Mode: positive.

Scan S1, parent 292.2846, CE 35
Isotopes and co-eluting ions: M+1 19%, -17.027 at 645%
57.0337 19
57.0702 417 C4H9+
59.0495 999 C3H7O+
69.0702 34
71.0859 496 C5H11+
83.0859 21
85.1016 376 C6H13+
99.1171 20
109.8692 11
117.0916 152 C6H13O2+ (loss of C10H25NO)
135.1021 67 C6H15O3+ (loss of C10H23N)
141.1644 20
176.8758 22
Interpretation: C16H38NO3+; most likely C16H34O3 as [M+NH4]+. No structure assigned. Eluted at 15.2 min.

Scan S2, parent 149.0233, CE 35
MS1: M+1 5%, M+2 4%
65.0389 852 C5H5+ (loss of C3O3)
103.0962 261
116.0367 263
121.0290 313 C7H5O2+ (loss of CO)
149.0238 999 C8H5O3+ (precursor)
Interpretation: Ion formula C8H5O3+; adduct and structure open. Eluted at 15.3 min.

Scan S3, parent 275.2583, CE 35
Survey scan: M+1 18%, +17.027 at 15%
56.0498 11
57.0703 339 C4H9+
59.0495 999 C3H7O+
59.9151 11
69.0703 63 C5H9+
71.0860 620 C5H11+
83.0859 19
85.1017 518 C6H13+ (loss of C10H22O3)
97.1015 22
117.0913 55 C6H13O2+ (loss of C10H22O)
117.0956 12
121.0701 10
135.1018 22
252.2268 14
Interpretation: C16H35O3+; most likely C16H34O3 as [M+H]+. No structure assigned. Eluted at 15.3 min.
Structure candidates for C16H34O3 [M+H]+, most likely first: 1-(1-decoxypropan-2-yloxy)propan-2-ol, CCCCCCCCCCOCC(C)OCC(C)O 11%; CC(C)CCCC(C)CCOCC(C)OCC(C)O (in silico) 8%; not listed 81%

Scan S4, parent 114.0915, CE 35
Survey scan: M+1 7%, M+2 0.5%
55.0180 22 C3H3O+ (loss of C3H9N)
55.0546 57 C4H7+ (loss of C2H5NO)
67.0545 28 C5H7+ (loss of CH5NO)
68.0497 20 C4H6N+ (loss of C2H6O)
69.0703 129 C5H9+ (loss of CH3NO)
70.0655 10 C4H8N+ (loss of C2H4O)
71.0495 8 C4H7O+ (loss of C2H5N)
72.0811 20 C4H10N+ (loss of C2H2O)
79.0547 144 C6H7+ (loss of H2O + NH3)
86.0969 12 C5H12N+ (loss of CO)
95.0496 13
96.0813 85 C6H10N+ (loss of H2O)
97.0651 24 C6H9O+ (loss of NH3)
114.0919 999 C6H12NO+ (precursor)
Interpretation: Ion formula C6H12NO+; adduct and structure open. Eluted at 15.3 min.

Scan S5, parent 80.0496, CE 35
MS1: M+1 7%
53.0390 77 C4H5+ (loss of HCN)
63.9981 15
74.9941 12
75.8942 13
80.0499 999 C5H6N+ (precursor)
Interpretation: Ion formula C5H6N+; adduct and structure open. May be an in-source fragment. Eluted at 15.3 min.

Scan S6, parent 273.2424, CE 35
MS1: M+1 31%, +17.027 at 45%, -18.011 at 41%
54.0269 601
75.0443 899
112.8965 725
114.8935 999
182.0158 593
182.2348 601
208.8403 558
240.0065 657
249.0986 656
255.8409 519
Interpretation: Not annotated. Eluted at 15.3 min.

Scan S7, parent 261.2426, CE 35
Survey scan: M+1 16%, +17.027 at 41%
57.0703 396 C4H9+
59.0495 999 C3H7O+
71.0859 215 C5H11+ (loss of C10H22O3)
85.1017 155 C6H13+ (loss of C9H20O3)
103.0759 350 C5H11O2+ (loss of C10H22O)
104.9711 20
105.9996 20
112.8962 128
121.0866 22
160.9018 38
183.9041 22
224.8776 19
248.8957 25
Interpretation: C15H33O3+; most likely C15H32O3 as [M+H]+. No structure assigned. Eluted at 15.3 min.
Structure candidates for C15H32O3 [M+H]+, most likely first: 1-[2-(2-methoxyethoxy)ethoxy]decane, CCCCCCCCCCOCCOCCOC 45%; not listed 55%

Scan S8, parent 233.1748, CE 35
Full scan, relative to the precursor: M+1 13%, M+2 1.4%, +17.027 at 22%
57.0339 999 C3H5O+ (loss of C9H20O3)
59.0496 336 C3H7O+ (loss of C9H18O3)
66.0720 78
75.1084 78
103.1374 69
144.0450 67
171.9213 67
190.1175 68
219.9728 78
Interpretation: Ion formula C12H25O4+; adduct and structure open. Eluted at 15.3 min.
Structure candidates, most likely first: CC=COCC(C)OCC(C)OCC(C)O as [M+H]+ 5%; Tetrapropylene glycol, CC(O)COC(C)COC(C)COC(C)CO as [M+H-H2O]+ 4%; CC=COC(C)COCC(C)OCC(C)O as [M+H]+ (in silico) 4%; not listed 87%

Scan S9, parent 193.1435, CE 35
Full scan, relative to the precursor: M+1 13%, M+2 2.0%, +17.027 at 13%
57.0339 47 C3H5O+ (loss of C6H16O3)
59.0495 999 C3H7O+ (loss of C6H14O3)
142.1515 33
169.9718 44
Interpretation: Ion formula C9H21O4+; adduct and structure open. Eluted at 15.3 min.
Structure candidates for C9H20O4 [M+H]+, most likely first: 2-[2-(2-hydroxypropoxy)propoxy]propan-1-ol, CC(O)COC(C)COC(C)CO 30%; 3-[3-(3-hydroxypropoxy)propoxy]propan-1-ol, OCCCOCCCOCCCO 10%; CC(CO)OCCCOCCCO (in silico) 3%; not listed 57%

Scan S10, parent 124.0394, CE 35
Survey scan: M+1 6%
53.0388 159 C4H5+ (loss of C2HNO2)
72.9883 105
78.0343 163 C5H4N+ (loss of CH2O2)
80.0497 478 C5H6N+ (loss of CO2)
86.1042 125
96.0448 229 C5H6NO+ (loss of CO)
116.0987 127
124.0398 999 C6H6NO2+ (precursor)
Interpretation: Ion formula C6H6NO2+; adduct and structure open. Likely class: Pyridines and derivatives. Eluted at 15.3 min.

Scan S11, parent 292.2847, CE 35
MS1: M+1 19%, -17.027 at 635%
57.0703 303 C4H9+
59.0495 999 C3H7O+
69.0701 48 C5H9+
71.0859 695 C5H11+
83.0857 41 C6H11+
85.1016 639 C6H13+
99.1172 25
117.0915 228 C6H13O2+ (loss of C10H25NO)
135.1023 119 C6H15O3+ (loss of C10H23N)
149.0231 19
160.9021 19
171.2206 17
176.8756 22
Interpretation: C16H38NO3+; most likely C16H34O3 as [M+NH4]+. No structure assigned. Eluted at 15.3 min.

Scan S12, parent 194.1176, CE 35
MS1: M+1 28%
58.0409 179
58.0654 292 C3H8N+ (loss of C8H8O2)
59.0494 539 C3H7O+ (loss of C8H9NO)
82.0993 189
100.0076 180
107.0494 194 C7H7O+ (loss of C4H9NO)
124.1430 154
135.0446 999 C8H7O2+ (loss of C3H9N)
141.0332 200
147.0452 179
185.8673 216
194.1179 771 C11H16NO2+ (precursor)
Interpretation: Ion formula C11H16NO2+; adduct and structure open. Eluted at 15.3 min.
Structure candidates for C11H16NO2 [M]+, most likely first: (4-carboxyphenyl)methyl-trimethylazanium, C[N+](C)(C)Cc1ccc(C(=O)O)cc1 33%; not listed 67%

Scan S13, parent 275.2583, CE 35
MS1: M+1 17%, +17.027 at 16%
57.0703 303 C4H9+
59.0495 999 C3H7O+
63.0266 11
69.0701 45 C5H9+
70.0232 12
71.0859 640 C5H11+
83.0859 21
85.1016 455 C6H13+ (loss of C10H22O3)
99.1172 18
111.1161 13
117.0917 59 C6H13O2+ (loss of C10H22O)
135.1020 22
209.1298 11
222.0130 14
Interpretation: C16H35O3+; most likely C16H34O3 as [M+H]+. No structure assigned. Eluted at 15.4 min.
Structure candidates for C16H34O3 [M+H]+, most likely first: 1-(1-decoxypropan-2-yloxy)propan-2-ol, CCCCCCCCCCOCC(C)OCC(C)O 11%; CC(C)CCCC(C)CCOCC(C)OCC(C)O (in silico) 8%; not listed 81%

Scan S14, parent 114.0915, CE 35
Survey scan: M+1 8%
55.0180 13 C3H3O+ (loss of C3H9N)
55.0546 47 C4H7+ (loss of C2H5NO)
67.0544 23 C5H7+ (loss of CH5NO)
67.9856 6
68.0498 15 C4H6N+ (loss of C2H6O)
69.0703 121 C5H9+ (loss of CH3NO)
70.0657 5
72.0811 11 C4H10N+ (loss of C2H2O)
77.0388 11
79.0546 140 C6H7+ (loss of H2O + NH3)
82.8699 6
86.0966 8 C5H12N+ (loss of CO)
95.0495 14
96.0812 72 C6H10N+ (loss of H2O)
97.0654 32 C6H9O+ (loss of NH3)
114.0919 999 C6H12NO+ (precursor)
Interpretation: Ion formula C6H12NO+; adduct and structure open. Eluted at 15.4 min.

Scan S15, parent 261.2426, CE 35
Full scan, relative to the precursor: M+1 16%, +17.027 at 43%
57.0703 383 C4H9+
59.0495 999 C3H7O+
64.9379 22
71.0860 284 C5H11+ (loss of C10H22O3)
79.0907 23
84.9240 26
85.1017 208 C6H13+ (loss of C9H20O3)
96.9983 27
103.0759 313 C5H11O2+ (loss of C10H22O)
112.8962 141
129.1033 22
205.2298 22
233.9002 25
Interpretation: C15H33O3+; most likely C15H32O3 as [M+H]+. No structure assigned. Eluted at 15.4 min.
Structure candidates for C15H32O3 [M+H]+, most likely first: 1-[2-(2-methoxyethoxy)ethoxy]decane, CCCCCCCCCCOCCOCCOC 45%; not listed 55%

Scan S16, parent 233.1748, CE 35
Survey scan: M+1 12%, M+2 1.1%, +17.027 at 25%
54.9753 55
57.0338 999 C3H5O+ (loss of C9H20O3)
59.0495 382 C3H7O+ (loss of C9H18O3)
73.0194 65
Interpretation: Ion formula C12H25O4+; adduct and structure open. Eluted at 15.4 min.
Structure candidates, most likely first: 3-[3-(3-prop-2-enoxypropoxy)propoxy]propan-1-ol, C=CCOCCCOCCCOCCCO as [M+H]+ 6%; Tetrapropylene glycol, CC(O)COC(C)COC(C)COC(C)CO as [M+H-H2O]+ 6%; CC=COC(C)COCC(C)OCC(C)O as [M+H]+ (in silico) 3%; not listed 85%

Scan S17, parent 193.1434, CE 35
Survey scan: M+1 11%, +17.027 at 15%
57.0336 54 C3H5O+ (loss of C6H16O3)
59.0495 999 C3H7O+ (loss of C6H14O3)
69.0212 34
83.0407 40
150.9366 39
167.0512 37
Interpretation: Ion formula C9H21O4+; adduct and structure open. Eluted at 15.4 min.
Structure candidates for C9H20O4 [M+H]+, most likely first: 2-[2-(2-hydroxypropoxy)propoxy]propan-1-ol, CC(O)COC(C)COC(C)CO 27%; CC(CO)OCCCOCCCO (in silico) 4%; CCOCCC(OCC)OCCO (in silico) 3%; not listed 66%

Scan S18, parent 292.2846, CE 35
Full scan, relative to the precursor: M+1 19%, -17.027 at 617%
50.9398 11
51.9610 12
55.0545 12
57.0338 31
57.0703 471 C4H9+
59.0495 999 C3H7O+
62.9106 13
62.9862 11
66.0832 13
69.0701 42 C5H9+
71.0860 539 C5H11+
83.0859 26
85.1017 454 C6H13+
97.1015 14
99.0808 12
99.1171 38
117.0915 166 C6H13O2+ (loss of C10H25NO)
135.1020 85 C6H15O3+ (loss of C10H23N)
141.1648 14
149.0240 13
176.8758 22
Interpretation: C16H38NO3+; most likely C16H34O3 as [M+NH4]+. No structure assigned. Eluted at 15.4 min.

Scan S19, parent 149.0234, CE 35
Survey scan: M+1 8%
54.0424 250
65.0388 827 C5H5+ (loss of C3O3)
66.9074 246
105.1404 297
121.0286 459 C7H5O2+ (loss of CO)
149.0239 999 C8H5O3+ (precursor)
Interpretation: Ion formula C8H5O3+; adduct and structure open. Eluted at 15.4 min.

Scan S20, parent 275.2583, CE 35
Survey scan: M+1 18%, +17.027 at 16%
57.0702 310 C4H9+
59.0495 999 C3H7O+
69.0701 47 C5H9+
71.0859 627 C5H11+
83.0858 30
85.1016 510 C6H13+ (loss of C10H22O3)
97.1014 20
117.0917 76 C6H13O2+ (loss of C10H22O)
135.1019 23
163.1923 12
178.9126 13
182.9347 14
Interpretation: C16H35O3+; most likely C16H34O3 as [M+H]+. No structure assigned. Eluted at 15.4 min.
Structure candidates for C16H34O3 [M+H]+, most likely first: 1-(1-decoxypropan-2-yloxy)propan-2-ol, CCCCCCCCCCOCC(C)OCC(C)O 11%; CC(C)CCCC(C)CCOCC(C)OCC(C)O (in silico) 8%; not listed 81%

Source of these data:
Source: Vibrio cholerae
MS platform: Thermo Fusion Orbitrap
Study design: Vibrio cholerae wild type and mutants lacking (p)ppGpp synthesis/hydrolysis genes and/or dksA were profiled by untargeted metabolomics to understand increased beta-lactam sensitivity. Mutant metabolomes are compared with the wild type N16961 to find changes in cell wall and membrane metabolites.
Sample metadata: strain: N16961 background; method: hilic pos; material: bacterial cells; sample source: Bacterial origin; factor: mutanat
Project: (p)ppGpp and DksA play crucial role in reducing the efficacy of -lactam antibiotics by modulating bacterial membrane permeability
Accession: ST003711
